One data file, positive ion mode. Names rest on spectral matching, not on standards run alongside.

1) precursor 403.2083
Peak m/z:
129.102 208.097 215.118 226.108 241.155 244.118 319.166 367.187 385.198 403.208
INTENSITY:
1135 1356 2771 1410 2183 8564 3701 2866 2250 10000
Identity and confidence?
Likely formula C18H30N2O8 ([M+H]+, ion C18H31N2O8+). Likely class: Carboxylic acids and derivatives. Estimated probability 0.91. Retention time: 132 s.
Annotated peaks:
  403.208 precursor
  385.198 C18H29N2O7+ (H2O lost)
  367.187 C18H27N2O6+ (2 H2O lost)
  319.166 C17H23N2O4+ (CH8O4 lost)
  244.118 C11H18NO5+
  241.155 C12H21N2O3+
  226.108 C11H16NO4+
  215.118 C13H15N2O+
  208.097 C11H14NO3+
  129.102 C6H13N2O+

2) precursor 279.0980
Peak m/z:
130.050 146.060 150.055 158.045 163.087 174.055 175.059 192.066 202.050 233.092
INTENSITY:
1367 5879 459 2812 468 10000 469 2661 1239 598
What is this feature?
Likely formula C13H14N2O5 ([M+H]+, ion C13H15N2O5+). Likely class: Organooxygen compounds. Estimated probability 0.98. Retention time: 134 s.
Chance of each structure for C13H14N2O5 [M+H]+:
  15% 2-acetamido-4-(2-formamidophenyl)-4-oxobutanoic acid, CC(=O)NC(CC(=O)c1ccccc1NC=O)C(=O)O (in silico)
  5% CC(=O)C(=O)NC(CC(=O)c1ccccc1N)C(=O)O
  80% other
Annotated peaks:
  233.092 C12H13N2O3+ (CH2O2 lost)
  202.050 C11H8NO3+ (C2H7NO2 lost)
  192.066 C10H10NO3+ (C3H5NO2 lost)
  174.055 C10H8NO2+
  163.087 C9H11N2O+
  158.045 C6H8NO4+
  150.055 C8H8NO2+
  146.060 C9H8NO+
  130.050 C5H8NO3+

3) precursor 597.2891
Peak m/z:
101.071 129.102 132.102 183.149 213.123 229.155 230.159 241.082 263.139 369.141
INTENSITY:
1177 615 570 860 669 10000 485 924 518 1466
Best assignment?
Likely formula C26H40N6O10 ([M+H]+, ion C26H41N6O10+). Estimated probability 0.92. Retention time: 134 s.
Chance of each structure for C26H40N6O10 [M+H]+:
  11% CCC(C)C(NC(=O)C1CCCN1C(=O)C(CCC(N)=O)NC(=O)C(CCC(=O)O)NC(=O)C1CCC(=O)N1)C(=O)O (in silico)
  3% CC(C)CC(NC(=O)C1CCCN1C(=O)C(CCC(N)=O)NC(=O)C(CCC(=O)O)NC(=O)C1CCC(=O)N1)C(=O)O (in silico)
  86% other
Annotated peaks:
  369.141 C15H21N4O7+
  263.139 C14H19N2O3+
  229.155 C11H21N2O3+
  213.123 C10H17N2O3+
  183.149 C10H19N2O+
  132.102 C6H14NO2+
  129.102 C6H13N2O+
  101.071 C4H9N2O+

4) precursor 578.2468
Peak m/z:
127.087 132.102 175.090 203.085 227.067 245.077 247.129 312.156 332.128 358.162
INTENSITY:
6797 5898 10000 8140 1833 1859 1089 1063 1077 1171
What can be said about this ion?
Likely formula C23H39N5O10S ([M+H]+, ion C23H40N5O10S+). Estimated probability 0.96. Retention time: 136 s.
Annotated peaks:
  358.162 C15H24N3O7+
  332.128 C13H22N3O5S+
  312.156 C14H22N3O5+
  247.129 C10H19N2O5+
  245.077 C9H13N2O6+
  227.067 C9H11N2O5+
  175.090 C7H15N2OS+
  132.102 C6H14NO2+
  127.087 C6H11N2O+

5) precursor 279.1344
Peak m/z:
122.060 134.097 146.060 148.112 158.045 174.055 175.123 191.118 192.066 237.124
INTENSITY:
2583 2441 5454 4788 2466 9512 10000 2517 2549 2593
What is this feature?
Ion formula probably C14H19N2O4+. Estimated probability 0.82. Retention time: 137 s.
Annotated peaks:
  237.124 C12H17N2O3+ (C2H2O lost)
  192.066 C10H10NO3+ (C4H9NO lost)
  191.118 C11H15N2O+ (C3H4O3 lost)
  175.123 C11H15N2+
  174.055 C10H8NO2+
  158.045 C6H8NO4+
  148.112 C10H14N+
  146.060 C9H8NO+
  134.097 C9H12N+
  122.060 C7H8NO+

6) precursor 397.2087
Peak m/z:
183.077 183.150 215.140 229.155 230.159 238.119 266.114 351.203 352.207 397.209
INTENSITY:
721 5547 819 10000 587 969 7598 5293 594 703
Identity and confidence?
Likely formula C18H28N4O6 ([M+H]+, ion C18H29N4O6+). Likely class: Polypeptides. Estimated probability 0.96. Retention time: 137 s.
Chance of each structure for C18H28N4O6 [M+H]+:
  18% CCC(C)C(NC(=O)C1CCCN1C(=O)CNC(=O)C1CCC(=O)N1)C(=O)O (in silico)
  5% CC(C)CC(NC(=O)C1CCCN1C(=O)CNC(=O)C1CCC(=O)N1)C(=O)O (in silico)
  77% other
Annotated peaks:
  397.209 precursor
  351.203 C17H27N4O4+ (CH2O2 lost)
  266.114 C12H16N3O4+
  238.119 C11H16N3O3+
  229.155 C11H21N2O3+
  215.140 C10H19N2O3+
  183.150 C10H19N2O+
  183.077 C8H11N2O3+

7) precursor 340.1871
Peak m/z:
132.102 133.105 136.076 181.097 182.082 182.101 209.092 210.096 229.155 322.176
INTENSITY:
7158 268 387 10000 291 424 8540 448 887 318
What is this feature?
Likely formula C16H25N3O5 ([M+H]+, ion C16H26N3O5+). Estimated probability 0.93. Retention time: 138 s.
Chance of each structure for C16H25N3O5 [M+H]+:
  7% CCC(C)C(NC(=O)C1CCCN1C(=O)C1CCC(=O)N1)C(=O)O (in silico)
  4% CC(C)CC(NC(=O)C1CCCN1C(=O)C1CCC(=O)N1)C(=O)O (in silico)
  89% other
Annotated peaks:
  229.155 C11H21N2O3+
  209.092 C10H13N2O3+
  181.097 C9H13N2O2+
  132.102 C6H14NO2+

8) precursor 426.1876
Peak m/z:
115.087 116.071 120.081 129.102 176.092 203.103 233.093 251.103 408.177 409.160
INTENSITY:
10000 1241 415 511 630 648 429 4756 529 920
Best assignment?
Ion formula probably C19H28N3O8+. Estimated probability 0.68. Retention time: 139 s.
Annotated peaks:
  409.160 C19H25N2O8+ (NH3 lost)
  408.177 C19H26N3O7+ (H2O lost)
  251.103 C12H15N2O4+
  233.093 C12H13N2O3+
  203.103 C8H15N2O4+
  176.092 C7H14NO4+
  129.102 C6H13N2O+
  120.081 C8H10N+
  116.071 C5H10NO2+
  115.087 C5H11N2O+

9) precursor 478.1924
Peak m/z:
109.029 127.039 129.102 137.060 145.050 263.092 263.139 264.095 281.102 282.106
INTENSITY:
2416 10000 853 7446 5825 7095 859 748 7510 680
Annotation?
Level 3: C20H28O12 | [M+NH4]+ | 6-O-(Phenylacetyl)-alpha-D-glucopyranosyl alpha-D-glucopyranoside or isomer | O=C(Cc1ccccc1)OCC1OC(OC2OC(CO)C(O)C(O)C2O)C(O)C(O)C1O. Belongs to Organic oxygen compounds / Organooxygen compounds. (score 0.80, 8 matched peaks). Retention time: 140 s.
Annotated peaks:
  281.102 C14H17O6+
  145.050 C6H9O4+
  137.060 C8H9O2+
  127.039 C6H7O3+
  109.029 C6H5O2+

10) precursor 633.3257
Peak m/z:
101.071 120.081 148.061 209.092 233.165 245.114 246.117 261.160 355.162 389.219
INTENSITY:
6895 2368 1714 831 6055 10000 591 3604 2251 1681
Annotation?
Likely formula C30H44N6O9 ([M+H]+, ion C30H45N6O9+). Likely class: Polypeptides. Estimated probability 0.99. Retention time: 142 s.
Chance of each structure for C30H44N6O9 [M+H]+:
  10% CC(C)CC(NC(=O)C(N)Cc1ccccc1)C(=O)NC(CCC(N)=O)C(=O)N1CCCC1C(=O)NC(CCC(=O)O)C(=O)O (in silico)
  3% CCC(C)C(NC(=O)C(N)Cc1ccccc1)C(=O)NC(CCC(N)=O)C(=O)N1CCCC1C(=O)NC(CCC(=O)O)C(=O)O (in silico)
  87% other
Annotated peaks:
  355.162 C15H23N4O6+
  261.160 C15H21N2O2+
  233.165 C14H21N2O+
  209.092 C10H13N2O3+
  148.061 C5H10NO4+
  120.081 C8H10N+
  101.071 C4H9N2O+

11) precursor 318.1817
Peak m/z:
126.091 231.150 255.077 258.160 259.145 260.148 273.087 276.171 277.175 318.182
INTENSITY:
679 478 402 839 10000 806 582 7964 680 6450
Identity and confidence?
Likely formula C17H23N3O3 ([M+H]+, ion C17H24N3O3+). Likely class: Carboxylic acids and derivatives. Estimated probability 0.98. Retention time: 143 s.
Chance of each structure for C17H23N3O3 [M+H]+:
  17% CC(=O)NCCCCC1NC(=O)C(Cc2ccccc2)NC1=O (in silico)
  83% other
Annotated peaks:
  318.182 precursor
  276.171 C15H22N3O2+ (C2H2O lost)
  259.145 C15H19N2O2+ (C2H5NO lost)
  258.160 C15H20N3O+ (C2H4O2 lost)
  231.150 C14H19N2O+ (C3H5NO2 lost)
  126.091 C7H12NO+

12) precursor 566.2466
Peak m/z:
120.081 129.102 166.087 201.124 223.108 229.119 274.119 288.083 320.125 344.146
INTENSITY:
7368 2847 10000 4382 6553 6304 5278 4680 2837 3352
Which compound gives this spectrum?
Likely formula C25H35N5O10 ([M+H]+, ion C25H36N5O10+). Likely class: Polypeptides. Estimated probability 1.00. Retention time: 145 s.
Annotated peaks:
  344.146 C14H22N3O7+
  320.125 C15H18N3O5+
  288.083 C10H14N3O7+
  274.119 C14H16N3O3+
  229.119 C10H17N2O4+
  223.108 C11H15N2O3+
  201.124 C9H17N2O3+
  166.087 C9H12NO2+
  129.102 C6H13N2O+
  120.081 C8H10N+

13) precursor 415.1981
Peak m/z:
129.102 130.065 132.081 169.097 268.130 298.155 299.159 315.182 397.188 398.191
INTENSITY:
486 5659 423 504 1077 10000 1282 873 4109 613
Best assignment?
Likely formula C21H26N4O5 ([M+H]+, ion C21H27N4O5+). Likely class: Carboxylic acids and derivatives. Estimated probability 0.98. Retention time: 149 s.
Chance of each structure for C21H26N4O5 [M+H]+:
  18% O=C(O)CCC(=O)NCCCCC1NC(=O)C(Cc2c[nH]c3ccccc23)NC1=O (in silico)
  82% other
Annotated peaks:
  397.188 C21H25N4O4+ (H2O lost)
  315.182 C17H23N4O2+
  298.155 C17H20N3O2+
  268.130 C12H18N3O4+
  169.097 C8H13N2O2+
  132.081 C9H10N+
  130.065 C9H8N+
  129.102 C6H13N2O+

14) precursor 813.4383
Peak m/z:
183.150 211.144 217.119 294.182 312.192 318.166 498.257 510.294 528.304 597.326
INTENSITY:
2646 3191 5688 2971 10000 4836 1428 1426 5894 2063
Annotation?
Likely formula C36H60N8O13 ([M+H]+, ion C36H61N8O13+). Estimated probability 0.93. Retention time: 150 s.
Annotated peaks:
  294.182 C15H24N3O3+
  211.144 C11H19N2O2+
  183.150 C10H19N2O+

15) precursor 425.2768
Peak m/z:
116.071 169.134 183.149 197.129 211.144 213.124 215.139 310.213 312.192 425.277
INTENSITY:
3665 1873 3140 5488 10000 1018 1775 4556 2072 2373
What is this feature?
Likely formula C21H36N4O5 ([M+H]+, ion C21H37N4O5+). Estimated probability 0.98. Retention time: 154 s.
Chance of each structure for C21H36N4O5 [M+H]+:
  14% CC(C)CC(N)C(=O)N1CCCC1C(=O)NC(C(=O)N1CCCC1C(=O)O)C(C)C (in silico)
  4% CCC(C)C(N)C(=O)N1CCCC1C(=O)NC(C(=O)N1CCCC1C(=O)O)C(C)C (in silico)
  82% other
Annotated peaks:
  425.277 precursor
  312.192 C15H26N3O4+
  310.213 C16H28N3O3+
  215.139 C10H19N2O3+
  213.124 C10H17N2O3+
  211.144 C11H19N2O2+
  197.129 C10H17N2O2+
  183.149 C10H19N2O+
  169.134 C9H17N2O+
  116.071 C5H10NO2+

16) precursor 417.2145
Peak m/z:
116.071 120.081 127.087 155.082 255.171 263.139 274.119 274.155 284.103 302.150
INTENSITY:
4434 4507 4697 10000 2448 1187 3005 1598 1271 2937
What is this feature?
Likely formula C21H28N4O5 ([M+H]+, ion C21H29N4O5+). Likely class: Polypeptides. Estimated probability 0.99. Retention time: 154 s.
Chance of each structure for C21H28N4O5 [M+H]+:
  16% NCC(=O)N1CCCC1C(=O)NC(Cc1ccccc1)C(=O)N1CCCC1C(=O)O (in silico)
  84% other
Annotated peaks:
  302.150 C16H20N3O3+
  284.103 C15H14N3O3+
  274.155 C15H20N3O2+
  274.119 C14H16N3O3+
  263.139 C14H19N2O3+
  255.171 C13H23N2O3+
  155.082 C7H11N2O2+
  127.087 C6H11N2O+
  120.081 C8H10N+
  116.071 C5H10NO2+

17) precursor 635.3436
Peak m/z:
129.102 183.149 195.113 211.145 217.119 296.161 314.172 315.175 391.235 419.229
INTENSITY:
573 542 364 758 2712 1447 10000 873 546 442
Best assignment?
Likely formula C30H46N6O9 ([M+H]+, ion C30H47N6O9+). Estimated probability 0.90. Retention time: 155 s.
Chance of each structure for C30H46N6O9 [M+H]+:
  13% CC(C)CC(NC(=O)C1CCCN1C(=O)C1CCC(=O)N1)C(=O)N1CCCC1C(=O)N1CCCC1C(=O)NC(C(=O)O)C(C)O (in silico)
  3% CCC(C)C(NC(=O)C1CCCN1C(=O)C1CCC(=O)N1)C(=O)N1CCCC1C(=O)N1CCCC1C(=O)NC(C(=O)O)C(C)O (in silico)
  84% other
Annotated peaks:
  314.172 C14H24N3O5+
  296.161 C14H22N3O4+
  211.145 C11H19N2O2+
  183.149 C10H19N2O+
  129.102 C6H13N2O+

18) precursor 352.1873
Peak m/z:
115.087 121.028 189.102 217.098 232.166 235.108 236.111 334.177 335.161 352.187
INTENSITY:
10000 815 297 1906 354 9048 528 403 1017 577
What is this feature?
Likely formula C17H25N3O5 ([M+H]+, ion C17H26N3O5+). Likely class: Carboxylic acids and derivatives. Estimated probability 0.99. Retention time: 156 s.
Annotated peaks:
  352.187 precursor
  335.161 C17H23N2O5+ (NH3 lost)
  334.177 C17H24N3O4+ (H2O lost)
  235.108 C12H15N2O3+
  217.098 C12H13N2O2+
  121.028 C7H5O2+
  115.087 C5H11N2O+

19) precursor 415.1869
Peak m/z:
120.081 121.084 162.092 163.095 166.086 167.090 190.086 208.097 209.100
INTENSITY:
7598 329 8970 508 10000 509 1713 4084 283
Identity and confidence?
The ion is C22H27N2O6+. Likely class: Carboxylic acids and derivatives. Estimated probability 0.98. Retention time: 157 s.
Chance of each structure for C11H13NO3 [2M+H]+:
  30% N-acetylphenylalanine, CC(=O)NC(Cc1ccccc1)C(=O)O
  70% other
Annotated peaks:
  208.097 C11H14NO3+
  190.086 C11H12NO2+
  166.086 C9H12NO2+
  162.092 C10H12NO+
  120.081 C8H10N+

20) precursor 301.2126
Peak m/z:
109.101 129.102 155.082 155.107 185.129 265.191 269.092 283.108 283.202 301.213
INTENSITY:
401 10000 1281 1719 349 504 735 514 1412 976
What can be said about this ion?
Likely formula C15H28N2O4 ([M+H]+, ion C15H29N2O4+). Likely class: Carboxylic acids and derivatives. Estimated probability 0.90. Retention time: 157 s.
Annotated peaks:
  301.213 precursor
  283.202 C15H27N2O3+ (H2O lost)
  265.191 C15H25N2O2+ (2 H2O lost)
  155.107 C9H15O2+
  155.082 C7H11N2O2+
  129.102 C6H13N2O+
  109.101 C8H13+

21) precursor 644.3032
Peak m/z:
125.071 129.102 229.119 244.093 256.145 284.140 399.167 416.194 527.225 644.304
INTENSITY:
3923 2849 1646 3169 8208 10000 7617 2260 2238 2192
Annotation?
Likely formula C30H41N7O9 ([M+H]+, ion C30H42N7O9+). Likely class: Polypeptides. Estimated probability 0.98. Retention time: 161 s.
Chance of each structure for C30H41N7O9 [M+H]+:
  21% CC(C)C(NC(=O)C(CCC(N)=O)NC(=O)C(CC(=O)O)NC(=O)C(Cc1c[nH]c2ccccc12)NC(=O)C1CCCN1)C(=O)O (in silico)
  79% other
Annotated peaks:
  644.304 precursor
  284.140 C16H18N3O2+
  256.145 C15H18N3O+
  129.102 C6H13N2O+
  125.071 C6H9N2O+

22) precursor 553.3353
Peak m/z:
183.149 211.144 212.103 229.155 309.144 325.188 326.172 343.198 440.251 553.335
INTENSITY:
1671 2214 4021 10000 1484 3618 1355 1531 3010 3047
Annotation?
Likely formula C26H44N6O7 ([M+H]+, ion C26H45N6O7+). Estimated probability 0.99. Retention time: 162 s.
Annotated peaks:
  553.335 precursor
  440.251 C20H34N5O6+
  343.198 C15H27N4O5+
  326.172 C15H24N3O5+
  325.188 C15H25N4O4+
  309.144 C15H21N2O5+
  229.155 C11H21N2O3+
  212.103 C9H14N3O3+
  211.144 C11H19N2O2+
  183.149 C10H19N2O+

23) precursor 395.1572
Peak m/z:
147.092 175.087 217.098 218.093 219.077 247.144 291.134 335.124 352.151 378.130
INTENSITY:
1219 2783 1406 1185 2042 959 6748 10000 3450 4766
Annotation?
Likely formula C17H22N4O7 ([M+H]+, ion C17H23N4O7+). Estimated probability 0.93. Retention time: 163 s.
Chance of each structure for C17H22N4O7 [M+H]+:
  11% Cc1cc2nc(C(=O)NC(N)=O)c(=O)n(CC(O)C(O)C(O)CO)c2cc1C (in silico)
  89% other
Annotated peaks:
  378.130 C17H20N3O7+ (NH3 lost)
  352.151 C16H22N3O6+ (HNCO lost)
  335.124 C16H19N2O6+ (CH4N2O lost)
  291.134 C15H19N2O4+
  247.144 C14H19N2O2+
  219.077 C11H11N2O3+
  218.093 C11H12N3O2+
  217.098 C12H13N2O2+
  175.087 C10H11N2O+
  147.092 C9H11N2+

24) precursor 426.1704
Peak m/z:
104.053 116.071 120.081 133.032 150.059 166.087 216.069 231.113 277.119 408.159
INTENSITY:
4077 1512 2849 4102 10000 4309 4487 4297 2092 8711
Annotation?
Likely formula C19H27N3O6S ([M+H]+, ion C19H28N3O6S+). Likely class: Carboxylic acids and derivatives. Estimated probability 0.99. Retention time: 164 s.
Chance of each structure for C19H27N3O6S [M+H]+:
  21% CSCCC(NC(=O)CCC(N)C(=O)NC(Cc1ccccc1)C(=O)O)C(=O)O (in silico)
  79% other
Annotated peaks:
  408.159 C19H26N3O5S+ (H2O lost)
  277.119 C14H17N2O4+
  231.113 C13H15N2O2+
  216.069 C9H14NO3S+
  166.087 C9H12NO2+
  150.059 C5H12NO2S+
  133.032 C5H9O2S+
  120.081 C8H10N+
  116.071 C5H10NO2+
  104.053 C4H10NS+

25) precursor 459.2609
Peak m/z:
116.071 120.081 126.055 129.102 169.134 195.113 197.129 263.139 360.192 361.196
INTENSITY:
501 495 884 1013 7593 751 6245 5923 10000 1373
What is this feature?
Likely formula C24H34N4O5 ([M+H]+, ion C24H35N4O5+). Likely class: Polypeptides. Estimated probability 0.98. Retention time: 166 s.
Chance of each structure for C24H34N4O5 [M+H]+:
  23% CC(C)C(N)C(=O)N1CCCC1C(=O)N1CCCC1C(=O)NC(Cc1ccccc1)C(=O)O (in silico)
  77% other
Annotated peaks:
  360.192 C19H26N3O4+ (C5H9NO lost)
  263.139 C14H19N2O3+
  197.129 C10H17N2O2+
  195.113 C10H15N2O2+
  169.134 C9H17N2O+
  129.102 C6H13N2O+
  126.055 C6H8NO2+
  120.081 C8H10N+
  116.071 C5H10NO2+

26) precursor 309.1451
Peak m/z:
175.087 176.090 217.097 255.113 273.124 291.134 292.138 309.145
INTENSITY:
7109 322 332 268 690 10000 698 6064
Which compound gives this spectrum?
Likely formula C15H20N2O5 ([M+H]+, ion C15H21N2O5+). Likely class: Diazanaphthalenes. Estimated probability 0.97. Retention time: 166 s.
Chance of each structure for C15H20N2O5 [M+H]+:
  44% Cc1cc2ncc(=O)n(CC(O)C(O)C(O)CO)c2cc1C
  56% other
Annotated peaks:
  309.145 precursor
  291.134 C15H19N2O4+ (H2O lost)
  273.124 C15H17N2O3+ (2 H2O lost)
  175.087 C10H11N2O+

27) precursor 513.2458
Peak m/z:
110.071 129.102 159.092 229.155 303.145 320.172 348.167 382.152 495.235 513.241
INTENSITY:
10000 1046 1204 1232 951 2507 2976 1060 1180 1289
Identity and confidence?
Likely formula C25H32N6O6 ([M+H]+, ion C25H33N6O6+). Estimated probability 0.94. Retention time: 167 s.
Annotated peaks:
  513.241 precursor
  495.235 C25H31N6O5+ (H2O lost)
  382.152 C19H20N5O4+
  348.167 C16H22N5O4+
  320.172 C15H22N5O3+
  303.145 C15H19N4O3+
  229.155 C11H21N2O3+
  159.092 C10H11N2+
  129.102 C6H13N2O+
  110.071 C5H8N3+

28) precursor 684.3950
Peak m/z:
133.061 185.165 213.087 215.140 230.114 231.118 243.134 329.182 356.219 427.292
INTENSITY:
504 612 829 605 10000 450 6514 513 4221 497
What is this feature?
Likely formula C31H53N7O10 ([M+H]+, ion C31H54N7O10+). Likely class: Carboxylic acids and derivatives. Estimated probability 0.94. Retention time: 167 s.
Annotated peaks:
  329.182 C14H25N4O5+
  215.140 C10H19N2O3+
  185.165 C10H21N2O+
  133.061 C4H9N2O3+

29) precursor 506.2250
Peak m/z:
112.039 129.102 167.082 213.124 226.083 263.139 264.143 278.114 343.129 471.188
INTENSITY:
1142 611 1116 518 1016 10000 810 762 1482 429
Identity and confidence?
Likely formula C23H31N5O8 ([M+H]+, ion C23H32N5O8+). Estimated probability 0.96. Retention time: 168 s.
Chance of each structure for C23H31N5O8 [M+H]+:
  16% CC(=O)NC(CO)C(=O)NC(CC(N)=O)C(=O)N1CCCC1C(=O)NC(Cc1ccccc1)C(=O)O (in silico)
  84% other
Annotated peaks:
  471.188 C23H27N4O7+ (H2O + NH3 lost)
  343.129 C18H19N2O5+
  278.114 C13H16N3O4+
  263.139 C14H19N2O3+
  226.083 C9H12N3O4+
  213.124 C10H17N2O3+
  167.082 C8H11N2O2+
  129.102 C6H13N2O+
  112.039 C5H6NO2+

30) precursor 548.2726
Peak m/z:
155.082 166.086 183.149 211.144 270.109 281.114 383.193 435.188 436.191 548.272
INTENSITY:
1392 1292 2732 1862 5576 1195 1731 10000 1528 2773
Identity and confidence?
Likely formula C26H37N5O8 ([M+H]+, ion C26H38N5O8+). Likely class: Polypeptides. Estimated probability 1.00. Retention time: 168 s.
Annotated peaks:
  548.272 precursor
  435.188 C20H27N4O7+
  383.193 C17H27N4O6+
  281.114 C13H17N2O5+
  270.109 C11H16N3O5+
  211.144 C11H19N2O2+
  183.149 C10H19N2O+
  166.086 C9H12NO2+
  155.082 C7H11N2O2+

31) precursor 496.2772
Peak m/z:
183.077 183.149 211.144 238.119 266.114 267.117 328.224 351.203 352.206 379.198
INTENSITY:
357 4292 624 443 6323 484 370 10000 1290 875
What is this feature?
Likely formula C23H37N5O7 ([M+H]+, ion C23H38N5O7+). Likely class: Polypeptides. Estimated probability 0.99. Retention time: 169 s.
Chance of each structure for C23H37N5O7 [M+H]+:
  15% CCC(C)C(NC(=O)C1CCCN1C(=O)CNC(=O)C1CCC(=O)N1)C(=O)NC(C(=O)O)C(C)C (in silico)
  4% CC(C)CC(NC(=O)C1CCCN1C(=O)CNC(=O)C1CCC(=O)N1)C(=O)NC(C(=O)O)C(C)C (in silico)
  81% other
Annotated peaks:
  379.198 C18H27N4O5+
  351.203 C17H27N4O4+
  266.114 C12H16N3O4+
  238.119 C11H16N3O3+
  211.144 C11H19N2O2+
  183.149 C10H19N2O+

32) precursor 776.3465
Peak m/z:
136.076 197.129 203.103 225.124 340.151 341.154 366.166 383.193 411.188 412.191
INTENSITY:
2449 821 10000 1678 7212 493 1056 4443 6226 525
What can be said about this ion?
Likely formula C35H49N7O13 ([M+H]+, ion C35H50N7O13+). Likely class: Polypeptides. Estimated probability 0.96. Retention time: 170 s.
Chance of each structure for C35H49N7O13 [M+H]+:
  10% CC(C)CC(NC(=O)C1CCC(=O)N1)C(=O)NC(CC(=O)O)C(=O)NC(C)C(=O)NC(Cc1ccc(O)cc1)C(=O)N1CCCC1C(=O)NC(CO)C(=O)O (in silico)
  90% other
Annotated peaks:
  225.124 C11H17N2O3+
  203.103 C8H15N2O4+
  197.129 C10H17N2O2+
  136.076 C8H10NO+

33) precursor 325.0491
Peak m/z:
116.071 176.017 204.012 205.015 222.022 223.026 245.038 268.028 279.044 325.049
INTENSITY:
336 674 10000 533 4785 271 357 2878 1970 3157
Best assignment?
Likely formula C13H12N2O6S ([M+H]+, ion C13H13N2O6S+). Likely class: Carboxylic acids and derivatives. Estimated probability 0.96. Retention time: 170 s.
Annotated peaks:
  325.049 precursor
  279.044 C12H11N2O4S+ (CH2O2 lost)
  268.028 C11H10NO5S+ (C2H3NO lost)
  222.022 C10H8NO3S+
  204.012 C10H6NO2S+
  176.017 C9H6NOS+

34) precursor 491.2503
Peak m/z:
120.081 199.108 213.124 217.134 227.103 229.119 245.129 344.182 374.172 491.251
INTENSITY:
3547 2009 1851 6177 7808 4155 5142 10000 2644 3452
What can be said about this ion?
Likely formula C24H34N4O7 ([M+H]+, ion C24H35N4O7+). Likely class: Polypeptides. Estimated probability 0.97. Retention time: 171 s.
Chance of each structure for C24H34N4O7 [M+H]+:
  23% CC(C)C(NC(=O)C(CCC(=O)O)NC(=O)C1CCCN1C(=O)C(N)Cc1ccccc1)C(=O)O (in silico)
  77% other
Annotated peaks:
  491.251 precursor
  374.172 C19H24N3O5+
  344.182 C15H26N3O6+
  245.129 C14H17N2O2+
  229.119 C10H17N2O4+
  227.103 C10H15N2O4+
  217.134 C13H17N2O+
  213.124 C10H17N2O3+
  199.108 C9H15N2O3+
  120.081 C8H10N+

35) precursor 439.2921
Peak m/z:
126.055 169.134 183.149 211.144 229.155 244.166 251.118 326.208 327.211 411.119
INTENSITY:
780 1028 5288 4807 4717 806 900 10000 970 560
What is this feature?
Likely formula C22H38N4O5 ([M+H]+, ion C22H39N4O5+). Likely class: Polypeptides. Estimated probability 0.98. Retention time: 172 s.
Chance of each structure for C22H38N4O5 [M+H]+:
  9% CC(C)CC(N)C(=O)N1CCCC1C(=O)N1CCCC1C(=O)NC(CC(C)C)C(=O)O
  7% CCC(C)C(N)C(=O)N1CCCC1C(=O)N1CCCC1C(=O)NC(CC(C)C)C(=O)O (in silico)
  4% CCC(C)C(NC(=O)C1CCCN1C(=O)C1CCCN1C(=O)C(N)CC(C)C)C(=O)O (in silico)
  4% CCC(C)C(N)C(=O)N1CCCC1C(=O)N1CCCC1C(=O)NC(C(=O)O)C(C)CC (in silico)
  76% other
Annotated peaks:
  326.208 C16H28N3O4+
  244.166 C11H22N3O3+
  229.155 C11H21N2O3+
  211.144 C11H19N2O2+
  183.149 C10H19N2O+
  169.134 C9H17N2O+
  126.055 C6H8NO2+

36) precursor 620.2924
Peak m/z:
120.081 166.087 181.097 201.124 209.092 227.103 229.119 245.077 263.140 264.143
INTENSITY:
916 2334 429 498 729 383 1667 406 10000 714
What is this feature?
Likely formula C29H41N5O10 ([M+H]+, ion C29H42N5O10+). Estimated probability 0.99. Retention time: 174 s.
Chance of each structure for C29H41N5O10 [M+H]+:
  6% CC(C)CC(N)C(=O)NC(CC(=O)O)C(=O)NC(CCC(=O)O)C(=O)N1CCCC1C(=O)NC(Cc1ccccc1)C(=O)O (in silico)
  5% CCC(C)C(N)C(=O)NC(CC(=O)O)C(=O)NC(CCC(=O)O)C(=O)N1CCCC1C(=O)NC(Cc1ccccc1)C(=O)O (in silico)
  89% other
Annotated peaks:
  263.140 C14H19N2O3+
  245.077 C9H13N2O6+
  229.119 C10H17N2O4+
  209.092 C10H13N2O3+
  201.124 C9H17N2O3+
  181.097 C9H13N2O2+
  166.087 C9H12NO2+
  120.081 C8H10N+

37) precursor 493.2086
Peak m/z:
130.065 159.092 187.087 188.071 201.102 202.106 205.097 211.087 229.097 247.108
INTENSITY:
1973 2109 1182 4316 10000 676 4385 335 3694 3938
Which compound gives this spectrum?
The ion is C26H29N4O6+. Likely class: Carboxylic acids and derivatives. Estimated probability 0.98. Retention time: 175 s.
Annotated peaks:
  247.108 C13H15N2O3+
  229.097 C13H13N2O2+
  205.097 C11H13N2O2+
  201.102 C12H13N2O+
  188.071 C11H10NO2+
  187.087 C11H11N2O+
  159.092 C10H11N2+
  130.065 C9H8N+

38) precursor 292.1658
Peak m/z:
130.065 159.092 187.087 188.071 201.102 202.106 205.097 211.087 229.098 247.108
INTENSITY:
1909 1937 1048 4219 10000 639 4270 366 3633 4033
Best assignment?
Likely formula C15H18N2O3 ([M+NH4]+, ion C15H22N3O3+). Likely class: Carboxylic acids and derivatives. Estimated probability 0.99. Retention time: 175 s.
Annotated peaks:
  247.108 C13H15N2O3+ (C2H7N lost)
  229.098 C13H13N2O2+ (C2H9NO lost)
  205.097 C11H13N2O2+ (C4H9NO lost)
  201.102 C12H13N2O+ (C3H9NO2 lost)
  188.071 C11H10NO2+
  187.087 C11H11N2O+
  159.092 C10H11N2+
  130.065 C9H8N+

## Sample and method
Species: Streptomyces sp.
Mass spectrometer: Q Exactive
Run details: medium: ISP-2 agar; method: C18 reversed phase, positive mode DDA, Q Exactive; material: culture extract; time: 14 days; extract: methanol
Data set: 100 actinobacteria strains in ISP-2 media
